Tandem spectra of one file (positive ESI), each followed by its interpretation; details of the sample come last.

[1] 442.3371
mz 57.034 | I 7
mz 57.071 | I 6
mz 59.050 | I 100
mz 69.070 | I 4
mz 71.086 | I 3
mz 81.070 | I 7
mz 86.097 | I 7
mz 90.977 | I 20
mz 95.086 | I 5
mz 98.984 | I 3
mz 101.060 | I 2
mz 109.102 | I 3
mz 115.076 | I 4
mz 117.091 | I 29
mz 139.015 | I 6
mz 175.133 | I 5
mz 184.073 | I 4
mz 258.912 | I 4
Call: [M+NH4]+ of C21H44O8: PPG (7), CC(O)COC(C)COC(C)COC(C)COC(C)COC(C)COC(C)CO, or an isomer much like it. (p = 0.91). RT 2695 s.
Ranked candidates for C21H44O8 [M+NH4]+: PPG (7), CC(O)COC(C)COC(C)COC(C)COC(C)COC(C)COC(C)CO: 33%; CC(O)COCC(C)OCC(C)OCC(C)OCC(C)OCC(C)OCC(C)O: 6%; none of these: 61%
Fragment ions: 57.034 C3H5O+; 57.071 C4H9+; 59.050 C3H7O+; 81.070 C6H9+; 95.086 C7H11+; 117.091 C6H13O2+; 175.133 C9H19O3+

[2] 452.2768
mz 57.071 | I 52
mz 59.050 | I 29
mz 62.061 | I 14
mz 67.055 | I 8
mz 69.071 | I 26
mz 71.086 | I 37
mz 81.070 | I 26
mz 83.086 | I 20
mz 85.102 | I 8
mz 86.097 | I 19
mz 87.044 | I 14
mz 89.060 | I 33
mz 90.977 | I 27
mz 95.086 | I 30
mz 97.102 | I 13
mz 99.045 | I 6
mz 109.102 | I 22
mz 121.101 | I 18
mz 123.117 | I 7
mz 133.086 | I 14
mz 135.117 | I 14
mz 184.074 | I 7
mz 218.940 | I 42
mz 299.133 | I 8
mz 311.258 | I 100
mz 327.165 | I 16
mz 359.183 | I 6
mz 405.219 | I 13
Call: Ion formula C21H43NO7P+; adduct and structure open. (p = 0.99). RT 2696 s.
Fragment ions: 57.071 C4H9+; 59.050 C3H7O+; 62.061 C2H8NO+; 67.055 C5H7+; 69.071 C5H9+; 71.086 C5H11+; 81.070 C6H9+; 83.086 C6H11+; 85.102 C6H13+; 86.097 C5H12N+; 87.044 C4H7O2+; 89.060 C4H9O2+; 95.086 C7H11+; 97.102 C7H13+; 99.045 C5H7O2+; 109.102 C8H13+; 121.101 C9H13+; 123.117 C9H15+; 133.086 C6H13O3+; 135.117 C10H15+; 184.074 C5H15NO4P+; 311.258 C19H35O3+

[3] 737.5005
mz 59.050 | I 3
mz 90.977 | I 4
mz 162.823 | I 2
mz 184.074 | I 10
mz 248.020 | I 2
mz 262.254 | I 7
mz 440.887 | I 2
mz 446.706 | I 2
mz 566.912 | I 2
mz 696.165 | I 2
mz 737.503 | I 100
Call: Unknown. RT 2697 s.

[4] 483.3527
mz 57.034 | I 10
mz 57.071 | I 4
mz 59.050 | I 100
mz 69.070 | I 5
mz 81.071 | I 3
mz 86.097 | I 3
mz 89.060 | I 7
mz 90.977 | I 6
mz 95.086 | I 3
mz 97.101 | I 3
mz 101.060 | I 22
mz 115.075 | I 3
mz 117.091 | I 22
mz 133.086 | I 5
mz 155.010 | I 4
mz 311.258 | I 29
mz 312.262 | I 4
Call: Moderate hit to PPG (8), CC(O)COC(C)COC(C)COC(C)COC(C)COC(C)COC(C)COC(C)CO; C24H50O9 as [M+H]+. The formula is firmer than the structure. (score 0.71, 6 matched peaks). RT 2697 s.
Fragment ions: 57.034 C3H5O+; 59.050 C3H7O+; 115.075 C6H11O2+; 117.091 C6H13O2+

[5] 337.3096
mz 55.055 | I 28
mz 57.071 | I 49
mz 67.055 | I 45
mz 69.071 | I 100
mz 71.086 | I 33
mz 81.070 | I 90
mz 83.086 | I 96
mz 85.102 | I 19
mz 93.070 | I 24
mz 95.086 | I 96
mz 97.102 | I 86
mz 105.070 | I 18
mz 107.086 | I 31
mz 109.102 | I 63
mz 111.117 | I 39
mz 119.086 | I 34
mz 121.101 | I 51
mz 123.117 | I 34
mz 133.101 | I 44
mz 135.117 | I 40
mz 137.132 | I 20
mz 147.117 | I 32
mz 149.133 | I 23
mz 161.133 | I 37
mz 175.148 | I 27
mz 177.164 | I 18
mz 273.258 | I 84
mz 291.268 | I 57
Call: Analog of FA 18:2 ethyl ester; mass difference +28.0313, +C2H4. (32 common, 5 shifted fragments) That gives C22H40O2 ([M+H]+). Suggests C2H4 more (chain two carbons longer, or two methyls). The scaffold is a hypothesis. RT 2698 s.
Fragment ions: 81.070 C6H9+; 83.086 C6H11+; 85.102 C6H13+; 93.070 C7H9+; 95.086 C7H11+; 97.102 C7H13+; 105.070 C8H9+; 107.086 C8H11+; 109.102 C8H13+; 111.117 C8H15+; 119.086 C9H11+; 121.101 C9H13+; 123.117 C9H15+; 133.101 C10H13+; 135.117 C10H15+; 137.132 C10H17+; 147.117 C11H15+; 149.133 C11H17+; 161.133 C12H17+; 175.148 C13H19+; 177.164 C13H21+; 273.258 C20H33+; 291.268 C20H35O+

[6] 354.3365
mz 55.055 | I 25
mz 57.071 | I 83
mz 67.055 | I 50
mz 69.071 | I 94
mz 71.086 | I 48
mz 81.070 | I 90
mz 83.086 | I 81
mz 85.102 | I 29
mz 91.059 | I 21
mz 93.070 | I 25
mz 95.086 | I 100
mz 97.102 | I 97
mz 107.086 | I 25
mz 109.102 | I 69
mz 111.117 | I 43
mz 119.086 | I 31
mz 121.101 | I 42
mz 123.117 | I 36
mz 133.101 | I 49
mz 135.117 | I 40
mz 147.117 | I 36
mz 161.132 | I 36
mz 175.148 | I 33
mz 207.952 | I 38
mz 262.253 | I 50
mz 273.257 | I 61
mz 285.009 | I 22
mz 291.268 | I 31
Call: Ion formula C22H44NO2+; adduct and structure open. (p = 1.00). RT 2699 s.
Fragment ions: 55.055 C4H7+; 57.071 C4H9+; 67.055 C5H7+; 69.071 C5H9+; 71.086 C5H11+; 81.070 C6H9+; 83.086 C6H11+; 85.102 C6H13+; 93.070 C7H9+; 95.086 C7H11+; 97.102 C7H13+; 107.086 C8H11+; 109.102 C8H13+; 111.117 C8H15+; 119.086 C9H11+; 121.101 C9H13+; 123.117 C9H15+; 133.101 C10H13+; 135.117 C10H15+; 147.117 C11H15+; 161.132 C12H17+; 175.148 C13H19+; 273.257 C20H33+; 291.268 C20H35O+

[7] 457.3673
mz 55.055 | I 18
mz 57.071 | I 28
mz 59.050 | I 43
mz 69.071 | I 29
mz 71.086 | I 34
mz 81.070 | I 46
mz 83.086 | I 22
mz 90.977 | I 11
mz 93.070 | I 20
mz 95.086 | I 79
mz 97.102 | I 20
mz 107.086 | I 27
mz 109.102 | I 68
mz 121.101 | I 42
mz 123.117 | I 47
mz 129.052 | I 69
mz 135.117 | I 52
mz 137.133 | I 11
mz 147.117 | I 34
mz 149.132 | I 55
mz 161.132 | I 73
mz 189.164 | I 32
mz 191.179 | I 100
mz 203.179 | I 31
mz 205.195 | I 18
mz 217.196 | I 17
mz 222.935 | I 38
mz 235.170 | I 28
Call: Level 3: related to the [M+H]+ ion of 22-hydroxy-6-hopanone, CC(C)(O)C1CCC2(C)C1CCC1(C)C2CCC2C3(C)CCCC(C)(C)C3C(=O)CC21C, with +O -H2 (+13.9793 Da). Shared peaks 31, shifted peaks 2. That gives C30H48O3 ([M+H]+). Reads as CH2 oxidized to a carbonyl. The link is tentative. RT 2700 s.
Fragment ions: 55.055 C4H7+; 57.071 C4H9+; 59.050 C3H7O+; 69.071 C5H9+; 81.070 C6H9+; 83.086 C6H11+; 93.070 C7H9+; 95.086 C7H11+; 97.102 C7H13+; 107.086 C8H11+; 109.102 C8H13+; 121.101 C9H13+; 123.117 C9H15+; 135.117 C10H15+; 137.133 C10H17+; 147.117 C11H15+; 149.132 C11H17+; 161.132 C12H17+; 189.164 C14H21+; 191.179 C14H23+; 203.179 C15H23+; 205.195 C15H25+; 217.196 C16H25+; 235.170 C15H23O2+

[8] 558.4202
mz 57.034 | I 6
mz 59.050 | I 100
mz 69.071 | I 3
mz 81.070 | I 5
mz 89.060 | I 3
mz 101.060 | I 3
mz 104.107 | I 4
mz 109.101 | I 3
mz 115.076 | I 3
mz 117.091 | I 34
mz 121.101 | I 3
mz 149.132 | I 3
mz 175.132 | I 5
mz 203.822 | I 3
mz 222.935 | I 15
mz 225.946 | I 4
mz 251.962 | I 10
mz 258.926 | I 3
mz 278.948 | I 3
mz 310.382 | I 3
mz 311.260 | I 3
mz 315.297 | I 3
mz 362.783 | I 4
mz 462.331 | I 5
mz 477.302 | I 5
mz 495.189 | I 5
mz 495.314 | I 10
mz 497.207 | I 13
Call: [M+NH4]+ of C27H56O10: PPG (9), CC(O)COC(C)COC(C)COC(C)COC(C)COC(C)COC(C)COC(C)COC(C)CO, or an isomer much like it. Likely class: Organooxygen compounds. (p = 0.91). RT 2702 s.
Ranked candidates for C27H56O10 [M+NH4]+: PPG (9), CC(O)COC(C)COC(C)COC(C)COC(C)COC(C)COC(C)COC(C)COC(C)CO: 43%; none of these: 57%
Fragment ions: 57.034 C3H5O+; 59.050 C3H7O+; 81.070 C6H9+; 117.091 C6H13O2+

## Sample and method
Species: Bathymodiolus azoricus
Acquired on: Q Exactive
Study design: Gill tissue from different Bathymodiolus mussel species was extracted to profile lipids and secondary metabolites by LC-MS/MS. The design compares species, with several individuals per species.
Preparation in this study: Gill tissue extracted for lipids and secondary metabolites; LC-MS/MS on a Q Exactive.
Material: gill tissue
Project: Bathymodiolus comp
